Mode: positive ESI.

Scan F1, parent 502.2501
143.1179 4
183.0766 26 C8H11N2O3+
185.0927 1
201.0871 13 C8H13N2O4+
203.1027 100 C8H15N2O4+
272.1608 13 C12H22N3O4+
300.1555 9 C13H22N3O5+
Annotation: Ion C21H36N5O9+, likely [M+H]+ of C21H35N5O9; structure open. (p = 0.97). Elutes at 5.1 min.

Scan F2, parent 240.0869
124.0758 1
152.0707 23 C8H10NO2+ (loss of C3H4O3)
162.0915 1
180.0656 100 C9H10NO3+ (loss of C2H4O2)
194.0813 1
208.0609 2
240.0866 14 C11H14NO5+ (precursor)
Annotation: Ion C11H14NO5+, likely [M+H]+ of C11H13NO5; structure open. (p = 0.85). Elutes at 5.2 min.

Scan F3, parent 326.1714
84.0445 19 C4H6NO+
86.0965 1
116.0705 3
118.0863 72 C5H12NO2+
132.0807 6 C9H10N+
178.0856 2
181.0972 100 C9H13N2O2+
183.1494 11 C10H19N2O+
209.0922 66 C10H13N2O3+
211.1443 5 C11H19N2O2+
215.1392 8 C10H19N2O3+
229.1551 3
280.1179 3
303.0642 1
308.1615 1
326.1732 1 C15H24N3O5+ (precursor)
Annotation: Ion C15H24N3O5+, likely [M+H]+ of C15H23N3O5; structure open. (p = 0.89). Elutes at 5.2 min.
Candidates, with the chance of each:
  CC(C)C(NC(=O)C1CCCN1C(=O)C1CCC(=O)N1)C(=O)O as [M+H]+ (in silico), p=16%
  Glu-Pro-Val, CC(C)C(NC(=O)C1CCCN1C(=O)C(N)CCC(=O)O)C(=O)O as [M+H-H2O]+, p=8%
  something else, p=76%

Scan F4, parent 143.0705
79.0181 54 C5H3O+ (loss of C2H8O2)
83.0493 100 C5H7O+ (loss of C2H4O2)
87.0442 2
88.0233 22
93.0335 2
97.0078 1
97.0287 1
97.0648 15 C6H9O+ (loss of CH2O2)
100.0413 1
101.0598 37 C5H9O2+ (loss of C2H2O)
111.0441 63 C6H7O2+ (loss of CH4O)
115.0387 1
115.0752 2
120.0236 6
125.0597 5 C7H9O2+ (loss of H2O)
143.0703 10 C7H11O3+ (precursor)
Annotation: Composition C7H11O3+; not identified further. (p = 1.00). Elutes at 5.2 min.

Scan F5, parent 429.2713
86.0966 25 C5H12N+
185.0918 2
199.1806 12 C11H23N2O+
203.1026 100 C8H15N2O4+
217.1186 3
227.1754 2
Annotation: Ion C20H37N4O6+, likely [M+H]+ of C20H36N4O6; structure open. Class: Polypeptides. (p = 0.99). Elutes at 5.2 min.

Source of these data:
Organism: Serratia plymuthica
Instrument: Q-Exactive
Preparation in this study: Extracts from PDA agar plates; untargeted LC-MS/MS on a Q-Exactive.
Treatment: monoculture
Medium: PDA agar
Study: Fusarium - Serratia Interaction
